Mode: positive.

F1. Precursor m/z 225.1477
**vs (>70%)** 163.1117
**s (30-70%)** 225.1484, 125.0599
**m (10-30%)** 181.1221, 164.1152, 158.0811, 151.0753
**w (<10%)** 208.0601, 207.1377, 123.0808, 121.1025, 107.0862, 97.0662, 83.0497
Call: C13H21O3+; most likely C13H20O3 as [M+H]+. No structure assigned. Confidence 0.92. Observed at 3.1 min.
Peak formulas, by exact mass: 83.0497: C5H7O+ | 107.0862: C8H11+ | 123.0808: C8H11O+ | 125.0599: C7H9O2+ | 151.0753: C9H11O2+ (C4H10O lost) | 163.1117: C11H15O+ (C2H6O2 lost) | 181.1221: C11H17O2+ (C2H4O lost) | 207.1377: C13H19O2+ (H2O lost) | 225.1484: C13H21O3+ (precursor)

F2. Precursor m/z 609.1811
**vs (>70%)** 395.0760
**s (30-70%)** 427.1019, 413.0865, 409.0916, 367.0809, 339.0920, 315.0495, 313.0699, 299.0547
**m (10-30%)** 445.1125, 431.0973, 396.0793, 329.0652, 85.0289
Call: Formula C28H32O15, ion [M+H]+. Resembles Diosmin (COc1ccc(-c2cc(=O)c3c(O)cc(OC4OC(COC5OC(C)C(O)C(O)C5O)C(O)C(O)C4O)cc3o2)cc1O) but not peak for peak; possibly an isomer. Observed at 3.1 min.
Peak formulas, by exact mass: 339.0920: C12H19O11+ | 367.0809: C20H15O7+ | 413.0865: C21H17O9+ | 431.0973: C21H19O10+ | 445.1125: C22H21O10+

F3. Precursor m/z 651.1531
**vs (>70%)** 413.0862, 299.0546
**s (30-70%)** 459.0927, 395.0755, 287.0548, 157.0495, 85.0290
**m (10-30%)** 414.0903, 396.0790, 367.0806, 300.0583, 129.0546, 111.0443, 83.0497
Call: C29H31O17+; most likely C29H30O17 as [M+H]+. No structure assigned. Confidence 0.99. Observed at 3.1 min.
Peak formulas, by exact mass: 83.0497: C5H7O+ | 85.0290: C4H5O2+ | 111.0443: C6H7O2+ | 129.0546: C6H9O3+ | 157.0495: C7H9O4+ | 287.0548: C15H11O6+ | 299.0546: C16H11O6+ | 367.0806: C20H15O7+ | 395.0755: C21H15O8+ | 413.0862: C21H17O9+ | 459.0927: C22H19O11+

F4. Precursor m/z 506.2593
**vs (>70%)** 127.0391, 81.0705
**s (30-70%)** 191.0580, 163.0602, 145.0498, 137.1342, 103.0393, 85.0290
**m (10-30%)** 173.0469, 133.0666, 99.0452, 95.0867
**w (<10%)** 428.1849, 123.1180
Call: Composition C23H40NO11+; not identified further. Confidence 1.00. Observed at 4.2 min.
Peak formulas, by exact mass: 81.0705: C6H9+ | 85.0290: C4H5O2+ | 103.0393: C4H7O3+ | 127.0391: C6H7O3+ | 145.0498: C6H9O4+ | 163.0602: C6H11O5+ | 173.0469: C10H7NO2+• | 191.0580: C10H9NO3+•

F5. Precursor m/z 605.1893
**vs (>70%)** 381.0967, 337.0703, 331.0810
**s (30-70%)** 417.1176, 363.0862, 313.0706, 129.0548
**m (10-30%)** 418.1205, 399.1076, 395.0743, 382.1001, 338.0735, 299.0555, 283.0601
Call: C29H33O14+; most likely C29H32O14 as [M+H]+. No structure assigned. Confidence 0.97. Observed at 3.5 min.
Peak formulas, by exact mass: 129.0548: C6H9O3+ | 283.0601: C16H11O5+ | 299.0555: C16H11O6+ | 313.0706: C17H13O6+ | 331.0810: C17H15O7+ | 337.0703: C19H13O6+ | 363.0862: C21H15O6+ | 381.0967: C21H17O7+ | 399.1076: C21H19O8+ | 417.1176: C21H21O9+

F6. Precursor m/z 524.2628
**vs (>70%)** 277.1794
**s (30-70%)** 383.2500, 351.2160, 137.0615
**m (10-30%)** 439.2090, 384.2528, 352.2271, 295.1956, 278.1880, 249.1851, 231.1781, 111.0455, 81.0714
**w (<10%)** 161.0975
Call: Not annotated. Observed at 3.9 min.

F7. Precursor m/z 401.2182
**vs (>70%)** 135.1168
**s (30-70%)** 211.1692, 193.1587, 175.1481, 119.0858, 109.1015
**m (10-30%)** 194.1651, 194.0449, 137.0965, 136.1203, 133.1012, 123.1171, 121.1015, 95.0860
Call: C20H33O8+; most likely C20H32O8 as [M+H]+. No structure assigned. Confidence 0.95. Observed at 3.1 min.
Peak formulas, by exact mass: 95.0860: C7H11+ | 109.1015: C8H13+ | 119.0858: C9H11+ | 121.1015: C9H13+ | 123.1171: C9H15+ | 133.1012: C10H13+ | 135.1168: C10H15+ | 137.0965: C9H13O+ | 175.1481: C13H19+ | 193.1587: C13H21O+ | 211.1692: C13H23O2+

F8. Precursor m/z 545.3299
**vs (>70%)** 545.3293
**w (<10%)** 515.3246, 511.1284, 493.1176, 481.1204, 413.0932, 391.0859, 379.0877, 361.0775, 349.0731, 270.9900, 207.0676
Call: No confident match or formula. Observed at 3.2 min.

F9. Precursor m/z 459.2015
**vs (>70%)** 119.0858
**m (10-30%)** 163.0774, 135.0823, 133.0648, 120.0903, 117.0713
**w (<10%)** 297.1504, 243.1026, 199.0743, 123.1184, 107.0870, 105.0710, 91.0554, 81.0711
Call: Composition C25H31O8+; not identified further. Confidence 0.92. Observed at 4.6 min.
Peak formulas, by exact mass: 119.0858: C9H11+ | 133.0648: C9H9O+ | 297.1504: C19H21O3+

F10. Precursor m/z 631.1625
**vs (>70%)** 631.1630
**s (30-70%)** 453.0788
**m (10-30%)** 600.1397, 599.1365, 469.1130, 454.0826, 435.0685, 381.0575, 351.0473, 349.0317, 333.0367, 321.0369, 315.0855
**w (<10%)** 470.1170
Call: C28H32NaO15+; most likely C28H32O15 as [M+Na]+. No structure assigned. Confidence 0.99. Observed at 3.2 min.
Peak formulas, by exact mass: 321.0369: C16H10NaO6+ | 333.0367: C17H10NaO6+ | 349.0317: C17H10NaO7+ | 351.0473: C17H12NaO7+ | 381.0575: C18H14NaO8+ | 435.0685: C21H16NaO9+ | 453.0788: C21H18NaO10+ | 599.1365: C27H28NaO14+ (CH4O lost) | 631.1630: C28H32NaO15+ (precursor)

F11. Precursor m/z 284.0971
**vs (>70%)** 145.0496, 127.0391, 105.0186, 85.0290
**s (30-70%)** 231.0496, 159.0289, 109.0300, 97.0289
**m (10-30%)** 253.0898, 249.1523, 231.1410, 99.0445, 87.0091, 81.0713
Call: C9H18NO9+; most likely C9H14O9 as [M+NH4]+. No structure assigned. Confidence 0.93. Observed at 3.6 min.
Candidates for C9H14O9 [M+NH4]+, with the chance of each: O=C(O)CC(=O)OCC1OC(O)C(O)C(O)C1O, p=0.38 | none of these, p=0.62
Peak formulas, by exact mass: 85.0290: C4H5O2+ | 97.0289: C5H5O2+ | 99.0445: C5H7O2+ | 105.0186: C3H5O4+ | 127.0391: C6H7O3+ | 145.0496: C6H9O4+ | 159.0289: C6H7O5+ | 231.0496: C9H11O7+ (2 H2O + NH3 lost)

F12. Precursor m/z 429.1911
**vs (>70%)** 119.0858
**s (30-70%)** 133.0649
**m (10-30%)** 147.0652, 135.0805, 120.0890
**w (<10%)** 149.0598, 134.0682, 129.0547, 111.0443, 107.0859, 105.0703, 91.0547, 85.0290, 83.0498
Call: Composition C24H29O7+; not identified further. Confidence 0.94. Observed at 4.4 min.
Peak formulas, by exact mass: 83.0498: C5H7O+ | 107.0859: C8H11+ | 111.0443: C6H7O2+ | 119.0858: C9H11+ | 129.0547: C6H9O3+ | 133.0649: C9H9O+ | 135.0805: C9H11O+ | 147.0652: C6H11O4+ | 149.0598: C9H9O2+

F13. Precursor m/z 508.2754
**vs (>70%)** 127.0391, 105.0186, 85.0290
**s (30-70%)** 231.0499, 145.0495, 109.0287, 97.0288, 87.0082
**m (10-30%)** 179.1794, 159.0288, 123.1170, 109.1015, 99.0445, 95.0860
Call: C23H42NO11+; most likely C23H38O11 as [M+NH4]+. No structure assigned. Confidence 0.90. Observed at 3.8 min.
Peak formulas, by exact mass: 85.0290: C4H5O2+ | 87.0082: C3H3O3+ | 95.0860: C7H11+ | 97.0288: C5H5O2+ | 99.0445: C5H7O2+ | 105.0186: C3H5O4+ | 109.0287: C6H5O2+ | 109.1015: C8H13+ | 123.1170: C9H15+ | 127.0391: C6H7O3+ | 145.0495: C6H9O4+ | 159.0288: C6H7O5+ | 179.1794: C13H23+ | 231.0499: C9H11O7+

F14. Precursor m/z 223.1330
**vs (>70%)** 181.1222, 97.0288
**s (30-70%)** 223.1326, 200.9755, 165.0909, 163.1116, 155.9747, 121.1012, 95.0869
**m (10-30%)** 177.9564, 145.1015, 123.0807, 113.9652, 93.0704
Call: Composition C13H19O3+; not identified further. Confidence 0.99. Observed at 3.9 min.
Peak formulas, by exact mass: 93.0704: C7H9+ | 97.0288: C5H5O2+ | 121.1012: C9H13+ | 123.0807: C8H11O+ | 145.1015: C11H13+ (C2H6O3 lost) | 163.1116: C11H15O+ (C2H4O2 lost) | 165.0909: C10H13O2+ (C3H6O lost) | 181.1222: C11H17O2+ (C2H2O lost) | 223.1326: C13H19O3+ (precursor)

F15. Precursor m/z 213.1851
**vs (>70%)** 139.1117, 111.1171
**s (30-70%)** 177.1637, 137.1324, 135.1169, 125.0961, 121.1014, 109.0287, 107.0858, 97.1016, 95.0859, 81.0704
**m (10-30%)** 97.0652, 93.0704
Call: Composition C13H25O2+; not identified further. Confidence 1.00. Observed at 3.1 min.
Peak formulas, by exact mass: 81.0704: C6H9+ | 93.0704: C7H9+ | 95.0859: C7H11+ | 97.0652: C6H9O+ | 97.1016: C7H13+ | 107.0858: C8H11+ | 111.1171: C8H15+ | 125.0961: C8H13O+ (C5H12O lost) | 135.1169: C10H15+ (C3H10O2 lost) | 137.1324: C10H17+ (C3H8O2 lost) | 139.1117: C9H15O+ (C4H10O lost) | 177.1637: C13H21+ (2 H2O lost)

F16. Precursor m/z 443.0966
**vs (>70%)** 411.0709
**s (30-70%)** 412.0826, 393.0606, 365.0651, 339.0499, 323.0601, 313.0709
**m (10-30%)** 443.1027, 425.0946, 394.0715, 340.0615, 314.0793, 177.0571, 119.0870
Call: C22H19O10+; most likely C22H18O10 as [M+H]+. No structure assigned. Confidence 0.92. Observed at 4.2 min.
Peak formulas, by exact mass: 313.0709: C17H13O6+ | 314.0793: C17H14O6+• | 339.0499: C18H11O7+ | 365.0651: C20H13O7+ (C2H6O3 lost) | 393.0606: C21H13O8+ (CH6O2 lost) | 411.0709: C21H15O9+ (CH4O lost) | 443.1027: C22H19O10+ (precursor)

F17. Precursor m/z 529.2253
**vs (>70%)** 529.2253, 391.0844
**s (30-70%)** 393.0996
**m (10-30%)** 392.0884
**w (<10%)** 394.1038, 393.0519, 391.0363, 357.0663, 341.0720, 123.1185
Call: C23H38NaO12+; most likely C23H38O12 as [M+Na]+. No structure assigned. Confidence 0.96. Observed at 3.4 min.
Peak formulas, by exact mass: 341.0720: C11H17O12+ | 391.0844: C13H20NaO12+ | 393.0996: C13H22NaO12+ | 529.2253: C23H38NaO12+ (precursor)

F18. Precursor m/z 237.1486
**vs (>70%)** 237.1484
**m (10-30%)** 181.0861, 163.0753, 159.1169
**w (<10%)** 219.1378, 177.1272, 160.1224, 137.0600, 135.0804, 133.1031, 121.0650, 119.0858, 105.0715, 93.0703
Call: Composition C14H21O3+; not identified further. Confidence 1.00. Observed at 3.3 min.
Peak formulas, by exact mass: 93.0703: C7H9+ | 119.0858: C9H11+ | 121.0650: C8H9O+ | 135.0804: C9H11O+ | 137.0600: C8H9O2+ | 159.1169: C12H15+ (C2H6O3 lost) | 163.0753: C10H11O2+ (C4H10O lost) | 177.1272: C12H17O+ (C2H4O2 lost) | 181.0861: C10H13O3+ (C4H8 lost) | 219.1378: C14H19O2+ (H2O lost) | 237.1484: C14H21O3+ (precursor)

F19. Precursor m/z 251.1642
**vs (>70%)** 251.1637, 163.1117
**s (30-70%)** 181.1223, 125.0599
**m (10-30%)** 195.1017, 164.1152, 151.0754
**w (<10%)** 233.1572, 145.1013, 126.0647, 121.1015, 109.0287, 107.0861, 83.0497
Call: Composition C15H23O3+; not identified further. Confidence 1.00. Observed at 3.6 min.
Peak formulas, by exact mass: 83.0497: C5H7O+ | 107.0861: C8H11+ | 109.0287: C6H5O2+ | 121.1015: C9H13+ | 125.0599: C7H9O2+ | 145.1013: C11H13+ | 151.0754: C9H11O2+ | 163.1117: C11H15O+ (C4H8O2 lost) | 181.1223: C11H17O2+ (C4H6O lost) | 195.1017: C11H15O3+ (C4H8 lost) | 251.1637: C15H23O3+ (precursor)

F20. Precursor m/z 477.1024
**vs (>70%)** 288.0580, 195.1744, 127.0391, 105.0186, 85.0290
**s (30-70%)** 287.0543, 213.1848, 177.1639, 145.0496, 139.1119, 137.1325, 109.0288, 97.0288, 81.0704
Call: C22H21O12+; most likely C22H20O12 as [M+H]+. No structure assigned. Confidence 0.98. Observed at 3.0 min.
Peak formulas, by exact mass: 81.0704: C6H9+ | 85.0290: C4H5O2+ | 97.0288: C5H5O2+ | 105.0186: C3H5O4+ | 109.0288: C6H5O2+ | 127.0391: C6H7O3+ | 145.0496: C6H9O4+ | 287.0543: C15H11O6+

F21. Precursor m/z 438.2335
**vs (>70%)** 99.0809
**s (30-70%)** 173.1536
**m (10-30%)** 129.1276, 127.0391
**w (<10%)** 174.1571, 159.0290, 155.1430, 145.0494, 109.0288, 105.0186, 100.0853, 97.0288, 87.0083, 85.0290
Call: C19H36NO10+; most likely C19H32O10 as [M+NH4]+. No structure assigned. Confidence 0.97. Observed at 3.4 min.
Peak formulas, by exact mass: 85.0290: C4H5O2+ | 97.0288: C5H5O2+ | 99.0809: C6H11O+ | 105.0186: C3H5O4+ | 109.0288: C6H5O2+ | 127.0391: C6H7O3+ | 129.1276: C8H17O+ | 145.0494: C6H9O4+ | 173.1536: C10H21O2+

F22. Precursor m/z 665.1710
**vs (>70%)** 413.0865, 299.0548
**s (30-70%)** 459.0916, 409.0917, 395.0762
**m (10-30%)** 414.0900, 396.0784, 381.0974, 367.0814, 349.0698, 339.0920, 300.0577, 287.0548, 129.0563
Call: C30H33O17+; most likely C30H32O17 as [M+H]+. No structure assigned. Confidence 0.94. Observed at 3.7 min.
Peak formulas, by exact mass: 287.0548: C15H11O6+ | 299.0548: C16H11O6+ | 339.0920: C12H19O11+ | 349.0698: C20H13O6+ | 367.0814: C20H15O7+ | 381.0974: C21H17O7+ | 395.0762: C21H15O8+ | 409.0917: C22H17O8+ | 413.0865: C21H17O9+ | 459.0916: C22H19O11+

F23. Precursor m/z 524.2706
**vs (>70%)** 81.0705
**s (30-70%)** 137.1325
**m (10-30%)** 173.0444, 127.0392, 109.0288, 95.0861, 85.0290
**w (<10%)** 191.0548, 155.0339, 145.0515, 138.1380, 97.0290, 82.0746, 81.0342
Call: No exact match. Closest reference: Geranyl 6-O-alpha-L-arabinofuranosyl-beta-D-glucopyranoside, CC(C)=CCCC(C)=CCOC1OC(COC2OC(CO)C(O)C2O)C(O)C(O)C1O ([M+NH4]+ 466.2647), shifted by +58.0055 (+C2H2O2). Formula C23H38O12, [M+NH4]+. The formula is firmer than the structure. Observed at 3.4 min.
Peak formulas, by exact mass: 81.0342: C5H5O+ | 81.0705: C6H9+ | 85.0290: C4H5O2+ | 95.0861: C7H11+ | 97.0290: C5H5O2+ | 109.0288: C6H5O2+ | 127.0392: C6H7O3+ | 137.1325: C10H17+ | 155.0339: C7H7O4+ | 173.0444: C7H9O5+ | 191.0548: C7H11O6+

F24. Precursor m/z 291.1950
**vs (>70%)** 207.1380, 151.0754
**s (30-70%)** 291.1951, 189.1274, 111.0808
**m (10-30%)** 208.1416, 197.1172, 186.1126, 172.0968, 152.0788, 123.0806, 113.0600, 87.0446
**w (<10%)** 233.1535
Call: Composition C18H27O3+; not identified further. This ion alone may not settle the call. Confidence 0.91. Observed at 4.1 min.
Peak formulas, by exact mass: 87.0446: C4H7O2+ | 111.0808: C7H11O+ | 113.0600: C6H9O2+ | 123.0806: C8H11O+ | 151.0754: C9H11O2+ | 189.1274: C13H17O+ | 197.1172: C11H17O3+ (C7H10 lost) | 207.1380: C13H19O2+ (C5H8O lost) | 233.1535: C15H21O2+ (C3H6O lost) | 291.1951: C18H27O3+ (precursor)

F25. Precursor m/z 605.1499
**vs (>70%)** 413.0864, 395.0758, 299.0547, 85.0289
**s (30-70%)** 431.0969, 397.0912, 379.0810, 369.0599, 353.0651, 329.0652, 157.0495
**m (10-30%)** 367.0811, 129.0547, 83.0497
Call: C28H29O15+; most likely C28H28O15 as [M+H]+. No structure assigned. Confidence 0.79. Observed at 3.0 min.
Peak formulas, by exact mass: 83.0497: C5H7O+ | 85.0289: C4H5O2+ | 129.0547: C6H9O3+ | 157.0495: C7H9O4+ | 299.0547: C16H11O6+ | 329.0652: C17H13O7+ | 353.0651: C19H13O7+ | 367.0811: C20H15O7+ | 369.0599: C19H13O8+ | 379.0810: C21H15O7+ | 395.0758: C21H15O8+ | 397.0912: C21H17O8+ | 413.0864: C21H17O9+ | 431.0969: C21H19O10+

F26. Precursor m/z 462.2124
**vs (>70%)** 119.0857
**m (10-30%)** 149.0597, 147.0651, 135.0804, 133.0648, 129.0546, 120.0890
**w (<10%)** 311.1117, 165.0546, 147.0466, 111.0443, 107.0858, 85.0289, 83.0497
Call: C24H32NO8+; most likely C24H28O8 as [M+NH4]+. No structure assigned. Confidence 0.97. Observed at 4.0 min.
Peak formulas, by exact mass: 83.0497: C5H7O+ | 85.0289: C4H5O2+ | 107.0858: C8H11+ | 111.0443: C6H7O2+ | 119.0857: C9H11+ | 129.0546: C6H9O3+ | 133.0648: C9H9O+ | 135.0804: C9H11O+ | 147.0651: C6H11O4+ | 149.0597: C9H9O2+ | 165.0546: C9H9O3+ | 311.1117: C15H19O7+

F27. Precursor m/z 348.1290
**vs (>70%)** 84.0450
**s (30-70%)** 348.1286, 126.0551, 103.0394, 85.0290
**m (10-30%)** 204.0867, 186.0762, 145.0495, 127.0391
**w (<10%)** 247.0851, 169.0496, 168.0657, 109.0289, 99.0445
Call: Composition C14H22NO9+; not identified further. Class: Organooxygen compounds. Confidence 0.98. Observed at 3.6 min.
Peak formulas, by exact mass: 84.0450: C4H6NO+ | 85.0290: C4H5O2+ | 99.0445: C5H7O2+ | 103.0394: C4H7O3+ | 109.0289: C6H5O2+ | 126.0551: C6H8NO2+ | 127.0391: C6H7O3+ | 145.0495: C6H9O4+ | 168.0657: C8H10NO3+ | 169.0496: C8H9O4+ | 186.0762: C8H12NO4+ | 204.0867: C8H14NO5+ | 348.1286: C14H22NO9+ (precursor)

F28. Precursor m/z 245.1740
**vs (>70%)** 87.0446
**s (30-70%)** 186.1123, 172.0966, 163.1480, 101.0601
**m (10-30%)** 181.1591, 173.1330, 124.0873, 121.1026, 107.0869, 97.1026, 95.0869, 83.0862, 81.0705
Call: Composition C13H25O4+; not identified further. This ion alone may not settle the call. Confidence 0.94. Observed at 4.3 min.
Peak formulas, by exact mass: 81.0705: C6H9+ | 83.0862: C6H11+ | 87.0446: C4H7O2+ | 101.0601: C5H9O2+ | 163.1480: C12H19+ (CH6O4 lost) | 173.1330: C13H17+ (H8O4 lost) | 181.1591: C12H21O+ (CH2O2 + H2O lost)

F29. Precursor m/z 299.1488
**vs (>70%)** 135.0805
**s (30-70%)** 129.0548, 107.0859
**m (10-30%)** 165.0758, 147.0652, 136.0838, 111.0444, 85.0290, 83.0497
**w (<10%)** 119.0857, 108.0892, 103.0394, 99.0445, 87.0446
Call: C15H23O6+; most likely C15H22O6 as [M+H]+. No structure assigned. Confidence 0.95. Observed at 4.9 min.
Candidates for C15H22O6 [M+H]+, with the chance of each: Cc1ccc(C2OCC(O)C(C(O)C(O)CO)O2)cc1C, p=0.14 | Cc1ccc(C2OC(CO)C(O)C(C(O)CO)O2)cc1C, p=0.11 | Cc1ccc(C2OCC(O)C(C(O)C(O)CO)O2)c(C)c1, p=0.05 | none of these, p=0.70
Peak formulas, by exact mass: 83.0497: C5H7O+ | 85.0290: C4H5O2+ | 87.0446: C4H7O2+ | 99.0445: C5H7O2+ | 103.0394: C4H7O3+ | 107.0859: C8H11+ | 111.0444: C6H7O2+ | 119.0857: C9H11+ | 129.0548: C6H9O3+ | 135.0805: C9H11O+ | 147.0652: C6H11O4+ | 165.0758: C6H13O5+

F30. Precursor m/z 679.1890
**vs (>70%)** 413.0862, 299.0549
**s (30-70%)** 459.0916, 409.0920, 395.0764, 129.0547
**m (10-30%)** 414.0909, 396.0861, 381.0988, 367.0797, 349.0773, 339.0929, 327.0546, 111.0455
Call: C31H35O17+; most likely C31H34O17 as [M+H]+. No structure assigned. Confidence 0.96. Observed at 3.7 min.
Peak formulas, by exact mass: 129.0547: C6H9O3+ | 299.0549: C16H11O6+ | 339.0929: C12H19O11+ | 349.0773: C13H17O11+ | 381.0988: C21H17O7+ | 395.0764: C21H15O8+ | 396.0861: C21H16O8+• | 409.0920: C22H17O8+ | 413.0862: C21H17O9+ | 459.0916: C22H19O11+

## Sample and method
Sample origin: Zea mays
Instrument: Q-Exactive
Method: Q-Exactive LC-MS/MS
Health: infected
Dataset: 3D-Maize I
